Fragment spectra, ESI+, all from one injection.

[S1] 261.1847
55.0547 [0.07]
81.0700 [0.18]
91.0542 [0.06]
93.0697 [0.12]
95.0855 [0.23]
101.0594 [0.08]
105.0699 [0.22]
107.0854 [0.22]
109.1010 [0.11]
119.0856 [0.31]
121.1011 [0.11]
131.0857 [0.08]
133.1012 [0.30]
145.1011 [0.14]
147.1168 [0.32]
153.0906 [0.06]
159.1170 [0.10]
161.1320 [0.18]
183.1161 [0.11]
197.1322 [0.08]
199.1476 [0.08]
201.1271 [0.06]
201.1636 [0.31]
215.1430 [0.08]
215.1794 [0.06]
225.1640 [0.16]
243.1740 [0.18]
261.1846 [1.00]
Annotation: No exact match. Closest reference: Walleminone, C=C1CC(O)C(O)C(C)C(=O)CC2C1CC2(C)C ([M+H-H2O]+ 235.1693), shifted by +26.0157 (+C2H2). Ion formula C17H25O2+. Suggests C2H2 more (two carbons and a double bond). Treat the relationship as a lead only. Eluted at 307 s.

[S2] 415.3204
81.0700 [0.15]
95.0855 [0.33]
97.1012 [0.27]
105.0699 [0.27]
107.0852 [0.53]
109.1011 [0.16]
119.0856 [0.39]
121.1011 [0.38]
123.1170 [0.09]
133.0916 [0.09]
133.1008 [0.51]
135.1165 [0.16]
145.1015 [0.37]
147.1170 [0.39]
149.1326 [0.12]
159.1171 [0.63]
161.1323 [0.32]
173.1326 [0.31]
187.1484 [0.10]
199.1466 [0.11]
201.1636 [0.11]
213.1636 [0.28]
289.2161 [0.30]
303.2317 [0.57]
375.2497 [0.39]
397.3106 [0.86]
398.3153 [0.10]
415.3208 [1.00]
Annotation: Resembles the [M+H-2H2O]+ spectrum of Latimerol (CC(CCCC(CO)CO)C1CCC2C3C(O)CC4CC(O)CCC4(C)C3CC(O)C12C, m/z 417.3363); the precursor differs by -H2. That gives C27H43O3+. The formula is firmer than the structure. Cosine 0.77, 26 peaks. Eluted at 317 s.

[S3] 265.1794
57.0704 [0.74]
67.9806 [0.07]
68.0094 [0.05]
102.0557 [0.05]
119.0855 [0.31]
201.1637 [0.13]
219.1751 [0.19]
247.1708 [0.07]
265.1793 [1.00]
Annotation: The ion is C16H25O3+. (p = 0.99). Eluted at 336 s.

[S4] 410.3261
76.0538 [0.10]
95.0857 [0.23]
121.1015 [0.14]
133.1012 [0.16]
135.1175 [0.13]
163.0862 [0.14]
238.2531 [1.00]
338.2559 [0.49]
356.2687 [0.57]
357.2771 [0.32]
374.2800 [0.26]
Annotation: The ion is C24H44NO4+. Class: Steroids and steroid derivatives. (p = 0.95). Eluted at 346 s.
Chance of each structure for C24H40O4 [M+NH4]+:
0.18 Hyodeoxycholic acid, CC(CCC(=O)O)C1CCC2C3CC(O)C4CC(O)CCC4(C)C3CCC12C
0.06 1beta,3alpha-Dihydroxy-5beta-cholan-24-oic Acid, CC(CCC(=O)O)C1CCC2C3CCC4CC(O)CC(O)C4(C)C3CCC12C
0.05 11beta,12beta-Dihydroxy-5beta-cholan-24-oic Acid, CC(CCC(=O)O)C1CCC2C3CCC4CCCCC4(C)C3C(O)C(O)C12C
0.05 Isodeoxycholic acid, CC(CCC(=O)O)C1CCC2C3C(O)CC4CCCCC4(C)C3CC(O)C12C
0.05 ChenoDeoxyCholic acid, CC(CCC(=O)O)C1CCC2C3C(O)CC4CC(O)CCC4(C)C3CCC12C
0.61 none of these

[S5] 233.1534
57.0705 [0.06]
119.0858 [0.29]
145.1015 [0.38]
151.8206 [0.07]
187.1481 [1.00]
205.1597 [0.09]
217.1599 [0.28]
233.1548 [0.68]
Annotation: The ion is C15H21O2+. (p = 1.00). Eluted at 349 s.

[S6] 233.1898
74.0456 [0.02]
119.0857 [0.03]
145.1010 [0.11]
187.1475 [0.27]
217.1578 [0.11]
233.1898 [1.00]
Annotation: The ion is C16H25O+. (p = 0.99). Eluted at 350 s.

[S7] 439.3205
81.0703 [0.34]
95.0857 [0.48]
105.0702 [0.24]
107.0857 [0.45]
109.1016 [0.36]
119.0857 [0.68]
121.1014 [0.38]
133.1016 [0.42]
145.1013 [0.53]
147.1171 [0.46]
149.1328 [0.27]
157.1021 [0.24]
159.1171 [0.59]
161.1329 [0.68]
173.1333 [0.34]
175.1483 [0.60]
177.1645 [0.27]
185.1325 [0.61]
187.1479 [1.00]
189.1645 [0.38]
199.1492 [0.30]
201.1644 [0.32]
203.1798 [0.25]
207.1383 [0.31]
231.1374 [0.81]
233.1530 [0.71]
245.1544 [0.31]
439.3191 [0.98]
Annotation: The ion is C29H43O3+. (p = 1.00). Eluted at 366 s.

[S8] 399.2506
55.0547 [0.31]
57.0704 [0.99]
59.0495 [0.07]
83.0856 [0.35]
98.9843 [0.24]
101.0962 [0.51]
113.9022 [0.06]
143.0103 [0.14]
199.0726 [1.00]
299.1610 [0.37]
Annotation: The ion is C18H40O7P+. Class: Organic phosphoric acids and derivatives. (p = 1.00). Eluted at 391 s.

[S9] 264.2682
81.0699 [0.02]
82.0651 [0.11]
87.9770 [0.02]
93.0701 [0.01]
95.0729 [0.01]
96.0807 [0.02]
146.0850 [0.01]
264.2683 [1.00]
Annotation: The ion is C18H34N+. (p = 0.99). Eluted at 409 s.

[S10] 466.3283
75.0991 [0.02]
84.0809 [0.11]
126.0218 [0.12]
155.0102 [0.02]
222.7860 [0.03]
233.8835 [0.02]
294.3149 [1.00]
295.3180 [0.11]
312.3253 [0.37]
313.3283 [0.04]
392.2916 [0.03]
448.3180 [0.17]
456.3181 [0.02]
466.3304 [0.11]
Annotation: C23H49NO6P+; most likely C23H48NO6P as [M+H]+. No structure assigned. Class: Glycerophospholipids. (p = 0.98). Eluted at 420 s.
Chance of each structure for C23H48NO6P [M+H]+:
0.15 CCCCCCCCC=CCCCCCCCCNCCOP(=O)(O)OCC(O)CO (in silico)
0.85 none of these

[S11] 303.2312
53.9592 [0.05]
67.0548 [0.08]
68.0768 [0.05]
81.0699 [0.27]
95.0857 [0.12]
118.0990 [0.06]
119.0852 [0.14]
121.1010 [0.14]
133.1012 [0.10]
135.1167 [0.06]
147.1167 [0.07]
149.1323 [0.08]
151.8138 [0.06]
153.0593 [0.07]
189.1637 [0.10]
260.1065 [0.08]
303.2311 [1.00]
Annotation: Assigned ions: 189.1637 C14H21+, 133.1012 C10H13+, 121.1010 C9H13+, 119.0852 C9H11+, 95.0857 C7H11+, 81.0699 C6H9+. The ion is C20H31O2+. (p = 1.00). Eluted at 444 s.

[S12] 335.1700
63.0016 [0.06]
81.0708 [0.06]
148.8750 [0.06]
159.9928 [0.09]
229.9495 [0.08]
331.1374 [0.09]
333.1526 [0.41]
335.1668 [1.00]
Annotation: Unknown. Eluted at 472 s.

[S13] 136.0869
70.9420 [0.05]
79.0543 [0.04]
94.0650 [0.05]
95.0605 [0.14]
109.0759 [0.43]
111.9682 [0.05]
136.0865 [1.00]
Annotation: The ion is C7H10N3+. (p = 1.00). Eluted at 479 s.

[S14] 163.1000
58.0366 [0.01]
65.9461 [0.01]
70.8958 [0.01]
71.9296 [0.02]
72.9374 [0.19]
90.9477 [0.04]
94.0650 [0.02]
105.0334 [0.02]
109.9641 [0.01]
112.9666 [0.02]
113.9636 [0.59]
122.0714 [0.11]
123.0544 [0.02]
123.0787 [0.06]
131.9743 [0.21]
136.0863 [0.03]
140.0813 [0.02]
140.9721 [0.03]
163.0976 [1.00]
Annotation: No confident match or formula. Eluted at 511 s.

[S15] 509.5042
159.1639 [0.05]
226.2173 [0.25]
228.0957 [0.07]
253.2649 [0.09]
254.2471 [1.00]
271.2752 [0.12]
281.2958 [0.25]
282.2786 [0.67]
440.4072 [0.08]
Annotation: Main product ions: 282.2786 C18H36NO+, 281.2958 C18H37N2+, 254.2471 C16H32NO+, 226.2173 C14H28NO+. C32H65N2O2+; most likely C32H64N2O2 as [M+H]+. No structure assigned. Class: Fatty Acyls. (p = 0.91). Eluted at 622 s.
Chance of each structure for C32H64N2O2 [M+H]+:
0.50 N-[2-(tetradecanoylamino)ethyl]hexadecanamide, CCCCCCCCCCCCCCCC(=O)NCCNC(=O)CCCCCCCCCCCCC
0.50 none of these

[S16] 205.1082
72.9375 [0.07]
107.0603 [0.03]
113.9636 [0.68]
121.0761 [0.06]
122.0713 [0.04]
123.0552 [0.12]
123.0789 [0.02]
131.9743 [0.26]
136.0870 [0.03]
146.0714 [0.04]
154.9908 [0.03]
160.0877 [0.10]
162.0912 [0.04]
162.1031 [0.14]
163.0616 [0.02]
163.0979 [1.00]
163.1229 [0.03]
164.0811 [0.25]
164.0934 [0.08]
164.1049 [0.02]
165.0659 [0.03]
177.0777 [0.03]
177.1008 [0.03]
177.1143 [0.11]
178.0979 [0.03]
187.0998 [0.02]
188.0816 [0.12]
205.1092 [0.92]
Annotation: The ion is C10H13N4O+. Another ion of the same compound would help confirm this. (p = 0.92). Eluted at 704 s.

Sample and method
Organism or sample type: Rattus
MS platform: Q Exactive
Study design: Rat cecum samples from a genome-wide mapping study of host gene and gut microbiome interaction, with effects on behavior, microbiome and metabolome. Samples were run in plates with wash, blank and standard-mix injections between them.
Preparation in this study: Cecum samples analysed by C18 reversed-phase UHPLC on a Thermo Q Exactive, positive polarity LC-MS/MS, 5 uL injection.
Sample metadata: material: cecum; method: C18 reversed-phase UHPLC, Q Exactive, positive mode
Project: SEED - Rat Cecum
Keywords: SEED, CMI, rat, cecum
